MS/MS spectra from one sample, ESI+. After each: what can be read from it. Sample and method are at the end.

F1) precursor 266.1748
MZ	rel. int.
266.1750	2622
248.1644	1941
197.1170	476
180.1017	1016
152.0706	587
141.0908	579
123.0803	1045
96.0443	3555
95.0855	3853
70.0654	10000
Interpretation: The ion is C15H24NO3+. (p = 0.99). RT = 0.6 min.
Annotated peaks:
- 70.0654 = C4H8N+
- 95.0855 = C7H11+
- 96.0443 = C5H6NO+
- 123.0803 = C8H11O+
- 141.0908 = C8H13O2+
- 152.0706 = C8H10NO2+
- 180.1017 = C10H14NO2+ (C5H10O lost)
- 197.1170 = C11H17O3+ (C4H7N lost)
- 248.1644 = C15H22NO2+ (H2O lost)
- 266.1750 = precursor
Possible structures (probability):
- 0.30 CC(C(=O)CCCCC(O)C(C)O)C(=O)N1C=CCC1 as [M+H-H2O]+
- 0.07 CC(=O)CCCCCC(=O)C(C)C(=O)N1C=CCC1 as [M+H]+ (in silico)
- 0.03 CC(C(=O)CCCCC1OC1C)C(=O)N1C=CCC1 as [M+H]+ (in silico)
- 0.60 other

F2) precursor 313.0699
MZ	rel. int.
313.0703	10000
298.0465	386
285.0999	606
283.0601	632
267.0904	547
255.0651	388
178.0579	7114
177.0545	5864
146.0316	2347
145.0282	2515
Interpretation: Unknown. RT = 0.6 min

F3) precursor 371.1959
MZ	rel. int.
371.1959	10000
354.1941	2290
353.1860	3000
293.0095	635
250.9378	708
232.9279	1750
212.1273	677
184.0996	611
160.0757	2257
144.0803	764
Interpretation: Ion C21H27N2O4+, likely [M+H]+ of C21H26N2O4; structure open. Likely class: Yohimbine alkaloids. (p = 0.93). RT = 0.6 min.
Annotated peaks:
- 144.0803 = C10H10N+
- 160.0757 = C10H10NO+
- 184.0996 = C12H12N2+•
- 212.1273 = C11H18NO3+
- 353.1860 = C21H25N2O3+ (H2O lost)
- 354.1941 = C21H26N2O3+•
- 371.1959 = precursor
Possible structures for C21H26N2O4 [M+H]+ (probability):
- 0.13 COC(=O)C1C(O)CCC2CN3CCC4(O)C(=Nc5ccccc54)C3CC21
- 0.09 COC(=O)C1C(O)CCC2CN3CCc4c(n(O)c5ccccc45)C3CC21
- 0.04 Yohimbine beta-N-oxide, COC(=O)C1C(O)CCC2C[N+]3([O-])CCc4c([nH]c5ccccc45)C3CC21
- 0.74 other

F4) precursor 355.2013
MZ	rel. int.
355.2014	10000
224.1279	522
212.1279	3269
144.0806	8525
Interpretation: The ion is C21H27N2O3+. (p = 1.00). RT = 0.6 min.
Annotated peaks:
- 144.0806 = C10H10N+
- 212.1279 = C11H18NO3+
- 224.1279 = C12H18NO3+
- 355.2014 = precursor

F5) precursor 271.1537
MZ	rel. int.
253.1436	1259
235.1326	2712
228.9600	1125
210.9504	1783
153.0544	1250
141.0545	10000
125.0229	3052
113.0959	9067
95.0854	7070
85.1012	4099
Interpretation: Ion C14H23O5+, likely [M+H]+ of C14H22O5; structure open. Likely class: Pyrans. (p = 0.99). RT = 0.7 min.
Annotated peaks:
- 85.1012 = C6H13+
- 95.0854 = C7H11+
- 113.0959 = C7H13O+
- 125.0229 = C6H5O3+
- 141.0545 = C7H9O3+
- 153.0544 = C8H9O3+
- 235.1326 = C14H19O3+ (2 H2O lost)
- 253.1436 = C14H21O4+ (H2O lost)
Possible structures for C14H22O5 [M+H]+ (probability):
- 0.30 Cc1c(O)cc(CC(O)C(C)C(O)C(C)C)oc1=O
- 0.70 other

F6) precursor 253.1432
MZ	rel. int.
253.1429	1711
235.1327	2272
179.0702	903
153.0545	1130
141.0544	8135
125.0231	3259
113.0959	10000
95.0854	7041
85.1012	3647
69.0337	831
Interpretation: Ion C14H21O4+, likely [M+H]+ of C14H20O4; structure open. Likely class: Pyrans. (p = 0.84). RT = 0.7 min.
Annotated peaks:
- 69.0337 = C4H5O+
- 85.1012 = C6H13+
- 95.0854 = C7H11+
- 113.0959 = C7H13O+
- 125.0231 = C6H5O3+
- 141.0544 = C7H9O3+
- 153.0545 = C8H9O3+
- 179.0702 = C10H11O3+ (C4H10O lost)
- 235.1327 = C14H19O3+ (H2O lost)
- 253.1429 = precursor

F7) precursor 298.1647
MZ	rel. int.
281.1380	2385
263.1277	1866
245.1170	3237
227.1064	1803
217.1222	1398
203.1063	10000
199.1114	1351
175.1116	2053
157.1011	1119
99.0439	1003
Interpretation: Ion C15H24NO5+, likely [M+NH4]+ of C15H20O5; structure open. Likely class: Prenol lipids. (p = 0.96). RT = 0.8 min.
Annotated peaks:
- 99.0439 = C5H7O2+
- 157.1011 = C12H13+
- 175.1116 = C12H15O+
- 199.1114 = C14H15O+ (CH9NO4 lost)
- 203.1063 = C13H15O2+ (C2H9NO3 lost)
- 217.1222 = C14H17O2+ (CH7NO3 lost)
- 227.1064 = C15H15O2+ (H9NO3 lost)
- 245.1170 = C15H17O3+ (2 H2O + NH3 lost)
- 263.1277 = C15H19O4+ (H2O + NH3 lost)
- 281.1380 = C15H21O5+ (NH3 lost)

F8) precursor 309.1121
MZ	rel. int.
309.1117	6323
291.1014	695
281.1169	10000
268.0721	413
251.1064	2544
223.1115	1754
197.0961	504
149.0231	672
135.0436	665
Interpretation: The ion is C19H17O4+. (p = 1.00). RT = 1.0 min.
Annotated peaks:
- 135.0436 = C8H7O2+
- 149.0231 = C8H5O3+
- 197.0961 = C14H13O+
- 223.1115 = C16H15O+ (C3H2O3 lost)
- 251.1064 = C17H15O2+ (C2H2O2 lost)
- 281.1169 = C18H17O3+ (CO lost)
- 291.1014 = C19H15O3+ (H2O lost)
- 309.1117 = precursor

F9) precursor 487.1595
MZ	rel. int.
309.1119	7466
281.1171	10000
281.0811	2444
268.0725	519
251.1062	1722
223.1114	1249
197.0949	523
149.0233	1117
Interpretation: The ion is C25H27O10+. Likely class: 2-arylbenzofuran flavonoids. (p = 1.00). RT = 1.0 min.
Annotated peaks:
- 149.0233 = C8H5O3+
- 223.1114 = C16H15O+
- 251.1062 = C17H15O2+
- 281.0811 = C17H13O4+
- 281.1171 = C18H17O3+
- 309.1119 = C19H17O4+
Possible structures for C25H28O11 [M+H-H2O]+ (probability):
- 0.30 COc1cc(C(O)CCOC2OC(CO)C(O)C(O)C2O)cc2cc(-c3ccc4c(c3)OCO4)oc12
- 0.70 other

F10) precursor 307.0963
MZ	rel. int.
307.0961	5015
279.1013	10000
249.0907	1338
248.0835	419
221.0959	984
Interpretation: The ion is C19H15O4+. (p = 1.00). RT = 1.0 min.
Annotated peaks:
- 221.0959 = C16H13O+ (C3H2O3 lost)
- 249.0907 = C17H13O2+ (C2H2O2 lost)
- 279.1013 = C18H15O3+ (CO lost)
- 307.0961 = precursor

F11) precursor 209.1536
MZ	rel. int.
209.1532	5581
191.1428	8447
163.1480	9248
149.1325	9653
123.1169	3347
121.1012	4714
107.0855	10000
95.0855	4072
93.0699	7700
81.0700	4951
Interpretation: The ion is C13H21O2+. (p = 1.00). RT = 1.5 min.
Annotated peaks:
- 81.0700 = C6H9+
- 93.0699 = C7H9+
- 95.0855 = C7H11+
- 107.0855 = C8H11+
- 121.1012 = C9H13+ (C4H8O2 lost)
- 123.1169 = C9H15+ (C4H6O2 lost)
- 149.1325 = C11H17+ (C2H4O2 lost)
- 163.1480 = C12H19+ (CH2O2 lost)
- 191.1428 = C13H19O+ (H2O lost)
- 209.1532 = precursor

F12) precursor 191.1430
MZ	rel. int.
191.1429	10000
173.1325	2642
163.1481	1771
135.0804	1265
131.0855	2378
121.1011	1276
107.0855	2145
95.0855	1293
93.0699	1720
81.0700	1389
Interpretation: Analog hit: Dihydrojasmonic Acid | CCCCCC1C(=O)CCC1CC(=O)O | [M+H-2H2O]+ | delta +14.0157 | +CH2. 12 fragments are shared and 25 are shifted. That gives C13H19O+. Probably one more CH2 (methylated form or homolog); the site is not known. The formula is firmer than the structure. May be an in-source fragment of F11. RT = 1.5 min.
Annotated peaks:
- 81.0700 = C6H9+
- 93.0699 = C7H9+ (C6H10O lost)
- 95.0855 = C7H11+ (C6H8O lost)
- 107.0855 = C8H11+ (C5H8O lost)
- 121.1011 = C9H13+ (C4H6O lost)
- 131.0855 = C10H11+ (C3H8O lost)
- 135.0804 = C9H11O+ (C4H8 lost)
- 163.1481 = C12H19+ (CO lost)
- 173.1325 = C13H17+ (H2O lost)
- 191.1429 = precursor

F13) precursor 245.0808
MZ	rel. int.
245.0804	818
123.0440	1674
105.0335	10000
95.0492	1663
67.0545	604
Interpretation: The ion is C14H13O4+. (p = 0.99). RT = 1.7 min.
Annotated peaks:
- 67.0545 = C5H7+
- 95.0492 = C6H7O+
- 105.0335 = C7H5O+
- 123.0440 = C7H7O2+
- 245.0804 = precursor

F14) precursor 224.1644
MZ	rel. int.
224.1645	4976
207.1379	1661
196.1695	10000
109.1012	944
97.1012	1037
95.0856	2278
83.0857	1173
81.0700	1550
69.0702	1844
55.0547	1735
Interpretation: The ion is C13H22NO2+. (p = 0.98). RT = 1.7 min.
Annotated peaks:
- 55.0547 = C4H7+
- 69.0702 = C5H9+
- 81.0700 = C6H9+
- 83.0857 = C6H11+
- 95.0856 = C7H11+
- 97.1012 = C7H13+
- 109.1012 = C8H13+
- 196.1695 = C12H22NO+ (CO lost)
- 207.1379 = C13H19O2+ (NH3 lost)
- 224.1645 = precursor

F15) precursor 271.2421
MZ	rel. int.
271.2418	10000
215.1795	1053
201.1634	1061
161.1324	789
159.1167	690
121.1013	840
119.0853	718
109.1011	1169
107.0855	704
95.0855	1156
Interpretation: The ion is C20H31+. (p = 1.00). RT = 2.4 min.
Annotated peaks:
- 95.0855 = C7H11+
- 107.0855 = C8H11+
- 109.1011 = C8H13+
- 119.0853 = C9H11+
- 121.1013 = C9H13+
- 159.1167 = C12H15+
- 161.1324 = C12H17+
- 201.1634 = C15H21+ (C5H10 lost)
- 215.1795 = C16H23+ (C4H8 lost)
- 271.2418 = precursor

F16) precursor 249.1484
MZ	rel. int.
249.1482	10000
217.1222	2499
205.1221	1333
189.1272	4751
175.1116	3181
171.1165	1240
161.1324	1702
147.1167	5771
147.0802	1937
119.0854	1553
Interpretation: The ion is C15H21O3+. (p = 1.00). RT = 2.9 min.
Annotated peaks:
- 119.0854 = C9H11+
- 147.0802 = C10H11O+
- 147.1167 = C11H15+
- 161.1324 = C12H17+ (C3H4O3 lost)
- 171.1165 = C13H15+ (C2H6O3 lost)
- 175.1116 = C12H15O+ (C3H6O2 lost)
- 189.1272 = C13H17O+ (C2H4O2 lost)
- 205.1221 = C13H17O2+ (C2H4O lost)
- 217.1222 = C14H17O2+ (CH4O lost)
- 249.1482 = precursor

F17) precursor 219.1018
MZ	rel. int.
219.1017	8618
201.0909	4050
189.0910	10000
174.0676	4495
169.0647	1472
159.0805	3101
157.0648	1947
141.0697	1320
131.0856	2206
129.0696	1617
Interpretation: The ion is C13H15O3+. (p = 1.00). RT = 3.2 min.
Annotated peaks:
- 129.0696 = C10H9+ (C3H6O3 lost)
- 131.0856 = C10H11+ (C3H4O3 lost)
- 141.0697 = C11H9+ (C2H6O3 lost)
- 157.0648 = C11H9O+ (C2H6O2 lost)
- 159.0805 = C11H11O+ (C2H4O2 lost)
- 169.0647 = C12H9O+ (CH6O2 lost)
- 174.0676 = C11H10O2+•
- 189.0910 = C12H13O2+ (CH2O lost)
- 201.0909 = C13H13O2+ (H2O lost)
- 219.1017 = precursor

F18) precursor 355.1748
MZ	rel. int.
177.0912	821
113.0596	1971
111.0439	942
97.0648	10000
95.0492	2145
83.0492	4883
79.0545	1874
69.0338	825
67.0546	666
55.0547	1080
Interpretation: The ion is C18H27O7+. (p = 0.99). RT = 3.4 min.
Annotated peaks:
- 55.0547 = C4H7+
- 67.0546 = C5H7+
- 69.0338 = C4H5O+
- 79.0545 = C6H7+
- 83.0492 = C5H7O+
- 95.0492 = C6H7O+
- 97.0648 = C6H9O+
- 111.0439 = C6H7O2+
- 113.0596 = C6H9O2+
- 177.0912 = C11H13O2+

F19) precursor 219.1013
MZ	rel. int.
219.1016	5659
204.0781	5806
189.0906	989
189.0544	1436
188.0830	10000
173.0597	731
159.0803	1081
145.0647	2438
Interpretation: The ion is C13H15O3+. Likely class: Naphthalenes. (p = 1.00). RT = 3.6 min.
Annotated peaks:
- 145.0647 = C10H9O+ (C3H6O2 lost)
- 159.0803 = C11H11O+ (C2H4O2 lost)
- 173.0597 = C11H9O2+ (C2H6O lost)
- 188.0830 = C12H12O2+•
- 189.0544 = C11H9O3+ (C2H6 lost)
- 189.0906 = C12H13O2+ (CH2O lost)
- 204.0781 = C12H12O3+•
- 219.1016 = precursor

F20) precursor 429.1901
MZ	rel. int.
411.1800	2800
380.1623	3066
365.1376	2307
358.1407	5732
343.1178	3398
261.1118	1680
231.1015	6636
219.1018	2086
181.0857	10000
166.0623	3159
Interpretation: The ion is C24H29O7+. (p = 1.00). RT = 3.6 min.
Annotated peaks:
- 166.0623 = C9H10O3+•
- 181.0857 = C10H13O3+
- 219.1018 = C13H15O3+
- 231.1015 = C14H15O3+
- 261.1118 = C15H17O4+
- 343.1178 = C19H19O6+ (C5H10O lost)
- 358.1407 = C20H22O6+•
- 365.1376 = C22H21O5+ (C2H8O2 lost)
- 380.1623 = C23H24O5+•
- 411.1800 = C24H27O6+ (H2O lost)

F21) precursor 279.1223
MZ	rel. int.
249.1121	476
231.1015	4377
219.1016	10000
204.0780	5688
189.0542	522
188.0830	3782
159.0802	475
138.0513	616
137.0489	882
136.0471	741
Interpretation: The ion is C15H19O5+. (p = 0.99). RT = 3.6 min.
Annotated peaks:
- 159.0802 = C11H11O+
- 188.0830 = C12H12O2+•
- 189.0542 = C11H9O3+ (C4H10O2 lost)
- 204.0780 = C12H12O3+•
- 219.1016 = C13H15O3+ (C2H4O2 lost)
- 231.1015 = C14H15O3+ (CH4O2 lost)
- 249.1121 = C14H17O4+ (CH2O lost)

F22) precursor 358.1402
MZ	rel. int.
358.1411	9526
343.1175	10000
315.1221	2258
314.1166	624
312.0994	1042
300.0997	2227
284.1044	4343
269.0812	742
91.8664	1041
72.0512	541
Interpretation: Not annotated. RT = 3.6 min

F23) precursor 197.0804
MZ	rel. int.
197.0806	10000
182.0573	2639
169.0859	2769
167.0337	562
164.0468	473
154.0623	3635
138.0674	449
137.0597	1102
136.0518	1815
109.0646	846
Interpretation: Ion C10H13O4+, likely [M+H]+ of C10H12O4; structure open. (p = 0.98). RT = 3.7 min.
Annotated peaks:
- 109.0646 = C7H9O+ (C3H4O3 lost)
- 136.0518 = C8H8O2+•
- 137.0597 = C8H9O2+ (C2H4O2 lost)
- 138.0674 = C8H10O2+•
- 154.0623 = C8H10O3+•
- 164.0468 = C9H8O3+•
- 167.0337 = C8H7O4+ (C2H6 lost)
- 169.0859 = C9H13O3+ (CO lost)
- 182.0573 = C9H10O4+•
- 197.0806 = precursor

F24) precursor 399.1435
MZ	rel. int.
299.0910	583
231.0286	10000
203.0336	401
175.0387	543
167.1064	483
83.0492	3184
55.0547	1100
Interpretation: The ion is C22H23O7+. Likely class: Coumarins and derivatives. (p = 0.99). RT = 4.3 min.
Annotated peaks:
- 55.0547 = C4H7+
- 83.0492 = C5H7O+
- 167.1064 = C10H15O2+
- 175.0387 = C10H7O3+
- 203.0336 = C11H7O4+
- 231.0286 = C12H7O5+
- 299.0910 = C17H15O5+
Possible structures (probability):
- 0.21 CC=C(C)C(=O)OC(COc1c2occc2c(OC)c2ccc(=O)oc12)C(C)(C)O as [M+H-H2O]+
- 0.12 7H-Furo[3,2-g][1]benzopyran, 2-butenoic acid deriv., CC=C(C)C(=O)OC(COc1c2ccoc2c(OC)c2oc(=O)ccc12)C(C)(C)O as [M+H-H2O]+
- 0.05 C=C(C)C(COc1c2occc2c(OC)c2ccc(=O)oc12)OC(=O)C(C)=CC as [M+H]+ (in silico)
- 0.62 other

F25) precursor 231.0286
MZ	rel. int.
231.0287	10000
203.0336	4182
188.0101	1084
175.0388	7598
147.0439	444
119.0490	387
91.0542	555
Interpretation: The ion is C12H7O5+. (p = 1.00) Co-elutes with F24, which gives this ion as a fragment: possibly formed in the source. RT = 4.3 min.
Annotated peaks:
- 147.0439 = C9H7O2+ (C3O3 lost)
- 175.0388 = C10H7O3+ (C2O2 lost)
- 203.0336 = C11H7O4+ (CO lost)
- 231.0287 = precursor

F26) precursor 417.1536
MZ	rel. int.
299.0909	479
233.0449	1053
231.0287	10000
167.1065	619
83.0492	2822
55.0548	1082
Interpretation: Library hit: [3-hydroxy-1-(4-methoxy-7-oxofuro[3,2-g]chromen-9-yl)oxy-3-methylbutan-2-yl] (E)-2-methylbut-2-enoate; C22H24O8; [M+H]+; CC=C(C)C(=O)OC(COc1c2occc2c(OC)c2ccc(=O)oc12)C(C)(C)O. Stereochemistry is not determined. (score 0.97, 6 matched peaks). RT = 4.3 min.
Annotated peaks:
- 55.0548 = C4H7+ (piece *C(C)=CC)
- 83.0492 = C5H7O+ (piece *C(=O)C(C)=CC)
- 167.1065 = C10H15O2+
- 231.0287 = C12H7O5+ (piece *Oc1c2occc2c(OC)c2ccc(=O)oc12)
- 233.0449 = C12H9O5+ (piece *Oc1c2occc2c(OC)c2ccc(=O)oc12)
- 299.0909 = C17H15O5+

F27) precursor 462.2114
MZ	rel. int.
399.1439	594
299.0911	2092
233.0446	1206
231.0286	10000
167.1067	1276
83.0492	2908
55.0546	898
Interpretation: Ion C24H32NO8+, likely [M+NH4]+ of C24H28O8; structure open. Likely class: Coumarins and derivatives. (p = 0.98). RT = 4.3 min.
Annotated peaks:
- 55.0546 = C4H7+
- 83.0492 = C5H7O+
- 167.1067 = C10H15O2+
- 231.0286 = C12H7O5+
- 233.0446 = C12H9O5+
- 299.0911 = C17H15O5+
- 399.1439 = C22H23O7+ (C2H9NO lost)
Possible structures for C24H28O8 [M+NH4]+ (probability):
- 0.20 CC=C(C)C(=O)OC(COc1c2occc2c(OC)c2ccc(=O)oc12)C(C)(C)OCC (in silico)
- 0.80 other

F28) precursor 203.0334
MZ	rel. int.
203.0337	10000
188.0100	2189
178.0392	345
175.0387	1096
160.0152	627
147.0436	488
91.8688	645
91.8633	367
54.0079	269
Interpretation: The ion is C11H7O4+. Likely class: Coumarins and derivatives. (p = 0.99). RT = 4.3 min.
Annotated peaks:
- 147.0436 = C9H7O2+ (C2O2 lost)
- 175.0387 = C10H7O3+ (CO lost)
- 203.0337 = precursor

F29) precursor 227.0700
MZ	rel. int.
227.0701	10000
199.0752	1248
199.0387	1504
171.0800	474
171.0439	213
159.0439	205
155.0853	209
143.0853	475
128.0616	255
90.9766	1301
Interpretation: The ion is C14H11O3+. (p = 0.99). RT = 4.4 min.
Annotated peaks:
- 128.0616 = C10H8+•
- 143.0853 = C11H11+ (C3O3 lost)
- 155.0853 = C12H11+ (C2O3 lost)
- 159.0439 = C10H7O2+ (C4H4O lost)
- 171.0439 = C11H7O2+ (C3H4O lost)
- 171.0800 = C12H11O+ (C2O2 lost)
- 199.0387 = C12H7O3+ (C2H4 lost)
- 199.0752 = C13H11O2+ (CO lost)
- 227.0701 = precursor
Possible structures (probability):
- 0.04 8-(2-hydroxypropan-2-yl)furo[2,3-h]chromen-2-one, CC(C)(O)c1cc2c(ccc3ccc(=O)oc32)o1 as [M+H-H2O]+
- 0.04 9-prop-2-enylfuro[3,2-g]chromen-7-one, C=CCc1c2occc2cc2ccc(=O)oc12 as [M+H]+
- 0.03 Oroselone, C=C(C)c1cc2c(ccc3ccc(=O)oc32)o1 as [M+H]+
- 0.89 other

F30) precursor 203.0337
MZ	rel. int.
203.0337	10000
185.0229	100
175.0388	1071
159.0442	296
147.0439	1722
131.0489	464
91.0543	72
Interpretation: Ion C11H7O4+, likely [M+H]+ of C11H6O4; structure open. Likely class: Coumarins and derivatives. (p = 0.99). RT = 5.0 min.
Annotated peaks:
- 131.0489 = C9H7O+ (C2O3 lost)
- 147.0439 = C9H7O2+ (C2O2 lost)
- 159.0442 = C10H7O2+ (CO2 lost)
- 175.0388 = C10H7O3+ (CO lost)
- 203.0337 = precursor
Possible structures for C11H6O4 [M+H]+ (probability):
- 0.10 Bergaptol, O=c1ccc2c(O)c3ccoc3cc2o1
- 0.09 Isobergaptol, O=c1ccc2c(O)cc3occc3c2o1
- 0.07 O=c1ccc2cc3c(cc2o1)OC1OC31
- 0.03 Heratomol, O=c1ccc2cc(O)c3occc3c2o1
- 0.71 other

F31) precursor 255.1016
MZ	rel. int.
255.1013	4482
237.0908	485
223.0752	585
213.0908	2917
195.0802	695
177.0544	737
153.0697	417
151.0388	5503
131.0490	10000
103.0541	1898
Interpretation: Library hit: c1cc(OC)cc2c1OC(c1ccccc1)CC2=O; C16H14O3; [M+H]+. (Phenylpropanoids and polyketides / Flavonoids). RT = 5.2 min.
Annotated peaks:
- 103.0541 = C8H7+
- 131.0490 = C9H7O+
- 151.0388 = C8H7O3+
- 153.0697 = C12H9+
- 177.0544 = C10H9O3+ (piece *C1CC(=O)c2cc(OC)ccc2O1)
- 195.0802 = C14H11O+ (C2H4O2 lost)
- 213.0908 = C14H13O2+ (C2H2O lost)
- 223.0752 = C15H11O2+ (CH4O lost)
- 237.0908 = C16H13O2+ (H2O lost)
- 255.1013 = precursor

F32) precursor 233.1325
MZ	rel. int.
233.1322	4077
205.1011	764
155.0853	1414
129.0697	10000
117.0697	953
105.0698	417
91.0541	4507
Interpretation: The ion is C18H17+. (p = 1.00). RT = 5.9 min.
Annotated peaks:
- 91.0541 = C7H7+
- 105.0698 = C8H9+
- 117.0697 = C9H9+
- 129.0697 = C10H9+
- 155.0853 = C12H11+ (C6H6 lost)
- 205.1011 = C16H13+ (C2H4 lost)
- 233.1322 = precursor

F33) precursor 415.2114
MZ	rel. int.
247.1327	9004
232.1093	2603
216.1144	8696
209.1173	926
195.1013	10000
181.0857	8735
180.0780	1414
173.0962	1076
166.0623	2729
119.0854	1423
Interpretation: Putatively 3,4-dimethyl-2,5-bis(3,4,5-trimethoxyphenyl)oxolane (C24H32O7, [M+H-H2O]+): COc1cc(C2OC(c3cc(OC)c(OC)c(OC)c3)C(C)C2C)cc(OC)c1OC Regioisomers cannot be ruled out by MS2. Belongs to Furanoid lignans. RT = 6.2 min.
Annotated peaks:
- 119.0854 = C9H11+
- 166.0623 = C9H10O3+•
- 173.0962 = C12H13O+
- 180.0780 = C10H12O3+•
- 181.0857 = C10H13O3+
- 195.1013 = C11H15O3+
- 209.1173 = C12H17O3+
- 216.1144 = C14H16O2+•
- 232.1093 = C14H16O3+•
- 247.1327 = C15H19O3+

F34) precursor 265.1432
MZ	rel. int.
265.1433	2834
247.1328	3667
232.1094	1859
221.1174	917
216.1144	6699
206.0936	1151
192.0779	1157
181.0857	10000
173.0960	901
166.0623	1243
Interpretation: The ion is C15H21O4+. (p = 0.99). RT = 6.2 min.
Annotated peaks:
- 166.0623 = C9H10O3+•
- 173.0960 = C12H13O+ (C3H8O3 lost)
- 181.0857 = C10H13O3+ (C5H8O lost)
- 192.0779 = C11H12O3+•
- 206.0936 = C12H14O3+•
- 216.1144 = C14H16O2+•
- 221.1174 = C13H17O3+ (C2H4O lost)
- 232.1094 = C14H16O3+•
- 247.1328 = C15H19O3+ (H2O lost)
- 265.1433 = precursor

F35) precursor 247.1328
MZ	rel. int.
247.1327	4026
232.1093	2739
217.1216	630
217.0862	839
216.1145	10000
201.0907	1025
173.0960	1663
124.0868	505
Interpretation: The ion is C15H19O3+. Likely class: Naphthalenes. (p = 1.00). RT = 6.2 min.
Annotated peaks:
- 173.0960 = C12H13O+ (C3H6O2 lost)
- 201.0907 = C13H13O2+ (C2H6O lost)
- 216.1145 = C14H16O2+•
- 217.0862 = C13H13O3+ (C2H6 lost)
- 217.1216 = C14H17O2+ (CH2O lost)
- 232.1093 = C14H16O3+•
- 247.1327 = precursor

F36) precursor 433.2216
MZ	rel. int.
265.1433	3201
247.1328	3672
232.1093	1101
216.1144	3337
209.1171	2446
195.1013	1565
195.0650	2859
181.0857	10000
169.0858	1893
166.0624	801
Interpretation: C24H32O7, seen as [M+H]+. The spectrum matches 3,4-dimethyl-2,5-bis(3,4,5-trimethoxyphenyl)oxolane, C1(C)C(c2cc(OC)c(OC)c(OC)c2)OC(c2cc(OC)c(OC)c(OC)c2)C1C (MSI level 2). Class: Furanoid lignans. RT = 6.2 min.
Annotated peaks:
- 169.0858 = C9H13O3+ (piece *c1cc(OC)c(OC)c(OC)c1)
- 181.0857 = C10H13O3+
- 195.0650 = C10H11O4+
- 195.1013 = C11H15O3+
- 209.1171 = C12H17O3+
- 216.1144 = C14H16O2+•
- 232.1093 = C14H16O3+•
- 247.1328 = C15H19O3+
- 265.1433 = C15H21O4+ (piece *C1OC(c2cc(OC)c(OC)c(OC)c2)C(C)C1C)

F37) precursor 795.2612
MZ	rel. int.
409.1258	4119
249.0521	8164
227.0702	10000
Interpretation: The ion is C42H44NaO14+. Likely class: Coumarins and derivatives. (p = 0.99). RT = 6.5 min.
Annotated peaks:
- 227.0702 = C14H11O3+
- 249.0521 = C14H10NaO3+
- 409.1258 = C21H22NaO7+
Possible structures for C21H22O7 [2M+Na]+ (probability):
- 0.11 Peucenidin, CC(=O)OC1c2c(ccc3ccc(=O)oc23)OC1C(C)(C)OC(=O)C=C(C)C
- 0.04 Edultin, CC=C(C)C(=O)OC1c2c(ccc3ccc(=O)oc23)OC1C(C)(C)OC(C)=O
- 0.03 CC=C(C)C(=O)OC1c2cc3ccc(=O)oc3cc2OC1C(C)(C)OC(C)=O
- 0.82 other

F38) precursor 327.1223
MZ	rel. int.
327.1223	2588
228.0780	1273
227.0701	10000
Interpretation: The ion is C19H19O5+. Likely class: Coumarins and derivatives. (p = 1.00). RT = 6.5 min.
Annotated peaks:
- 227.0701 = C14H11O3+
- 228.0780 = C14H12O3+•
- 327.1223 = precursor

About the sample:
Mass spectrometer: Q Exactive
Preparation in this study: Natural product library plates analysed by LC-MS/MS, Q Exactive, positive ionisation mode.
Method: Q Exactive, positive mode
Material: natural product library plate
Study: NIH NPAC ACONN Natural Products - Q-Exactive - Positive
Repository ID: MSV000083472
